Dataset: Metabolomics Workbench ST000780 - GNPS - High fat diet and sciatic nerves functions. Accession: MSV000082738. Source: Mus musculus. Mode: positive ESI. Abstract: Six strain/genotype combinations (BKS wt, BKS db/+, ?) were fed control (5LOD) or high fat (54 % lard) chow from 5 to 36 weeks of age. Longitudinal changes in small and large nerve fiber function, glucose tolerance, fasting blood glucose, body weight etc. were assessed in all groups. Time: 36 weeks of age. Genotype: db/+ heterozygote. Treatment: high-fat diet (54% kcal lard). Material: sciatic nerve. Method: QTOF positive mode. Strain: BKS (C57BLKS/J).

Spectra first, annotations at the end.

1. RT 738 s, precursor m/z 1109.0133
  (1109.0171) 1.00 "C72H134NO6+ precursor"
  (811.7512) 0.27 "C54H99O4+"
  (599.5002) 0.14
  (1091.9921) 0.10 "C72H131O6+ (loss of NH3)"
  (809.7385) 0.02 "C54H97O4+"
  (872.7031) 0.02
  (813.7683) 0.02 "C54H101O4+"
2. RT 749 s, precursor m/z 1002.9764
  (1002.9747) 1.00 "C65H128NO5+ precursor"
  (675.6628) 0.89 "C45H87O3+"
  (619.6006) 0.68 "C41H79O3+"
  (647.6328) 0.29 "C43H83O3+"
  (985.9479) 0.16 "C65H125O5+ (loss of NH3)"
  (715.6570) 0.15
  (673.6483) 0.10 "C45H85O3+"
  (687.6249) 0.06
  (591.5654) 0.04
3. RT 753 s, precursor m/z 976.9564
  (976.9598) 1.00 "C63H126NO5+ precursor"
  (649.6475) 0.66 "C43H85O3+"
  (619.6009) 0.64 "C41H79O3+"
  (647.6322) 0.39 "C43H83O3+"
  (591.5699) 0.19 "C39H75O3+"
  (959.9359) 0.15 "C63H123O5+ (loss of NH3)"
  (689.6426) 0.14
  (894.6911) 0.10
  (661.6116) 0.08
  (703.6958) 0.07 "C47H91O3+"
  (677.6781) 0.06 "C45H89O3+"
  (675.6639) 0.06 "C45H87O3+"
  (717.6747) 0.04
4. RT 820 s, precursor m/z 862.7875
  (862.7812) 1.00 "C54H104NO6+ precursor"
  (677.6290) 0.29
  (563.5006) 0.28 "C36H67O4+"
  (589.5178) 0.22 "C38H69O4+"
  (577.5175) 0.16 "C37H69O4+"
  (775.5236) 0.15
  (575.5012) 0.11 "C37H67O4+"
  (689.6381) 0.07
  (603.5322) 0.06 "C39H71O4+"
  (676.6318) 0.06
  (565.5188) 0.05 "C36H69O4+"
  (591.5355) 0.05 "C38H71O4+"
  (675.6326) 0.03 "C44H83O4+ (loss of C10H21NO2)"
  (780.5530) 0.03
5. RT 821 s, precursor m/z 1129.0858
  (1129.0806) 1.00 "C73H142NO6+ precursor"
  (829.7991) 0.19 "C55H105O4+"
  (855.8102) 0.15
  (577.5145) 0.13
  (827.7839) 0.09 "C55H103O4+"
  (605.5488) 0.07
  (1112.0476) 0.01
6. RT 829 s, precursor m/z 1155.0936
  (1155.0962) 1.00 "C75H144NO6+ precursor"
  (855.8148) 0.33 "C57H107O4+"
  (603.5328) 0.16
  (1138.0690) 0.03 "C75H141O6+ (loss of NH3)"
  (857.8295) 0.02 "C57H109O4+"
  (575.5023) 0.02
  (881.8275) 0.01 "C59H109O4+"
  (853.7987) 0.01 "C57H105O4+"
7. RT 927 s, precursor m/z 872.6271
  (687.6232) 1.00
  (184.0734) 0.97 "C5H15NO4P+"
  (872.6299) 0.35 "C48H91NO10P+ precursor"
  (575.5025) 0.21 "C37H67O4+"
  (573.4872) 0.11 "C37H65O4+"
  (601.5161) 0.11
  (599.5018) 0.10 "C39H67O4+"
  (855.7443) 0.06
  (869.9108) 0.05
8. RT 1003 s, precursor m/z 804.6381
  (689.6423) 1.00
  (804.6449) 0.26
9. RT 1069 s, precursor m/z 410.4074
  (410.4106) 1.00 "C25H52N3O+ precursor"
  (322.3108) 0.39 "C21H40NO+ (loss of C4H12N2)"
  (149.0231) 0.33
  (393.3842) 0.19 "C25H49N2O+ (loss of NH3)"
  (393.2241) 0.09
  (393.3207) 0.07
  (217.0189) 0.04
  (339.3345) 0.04
  (167.0335) 0.03
  (279.1605) 0.03
  (336.3239) 0.02 "C22H42NO+ (loss of C3H10N2)"
  (72.0823) 0.02
  (261.1464) 0.02

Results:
1 (1109.0133): Ion C72H134NO6+, likely [M+NH4]+ of C72H130O6; structure open. Likely class: Glycerolipids.
2 (1002.9764): Ion C65H128NO5+, likely [M+NH4]+ of C65H124O5; structure open. Likely class: Glycerolipids. Confidence 0.93.
3 (976.9564): Best ion formula, uncertain: C63H126NO5+.
4 (862.7875): The ion is C54H104NO6+. Likely class: Glycerolipids. Confidence 0.99.
5 (1129.0858): The ion is C73H142NO6+. Likely class: Glycerolipids.
6 (1155.0936): Ion C75H144NO6+, likely [M+NH4]+ of C75H140O6; structure open. Likely class: Glycerolipids.
7 (872.6271): [M+H]+ of PS 42:2, C48H90NO10P. Confidence 0.91.
8 (804.6381): The ion is C45H91NO8P+.
9 (410.4074): Ion C25H52N3O+, likely [M+H]+ of C25H51N3O; structure open. Likely class: Carboximidic acids and derivatives. Confidence 0.98.
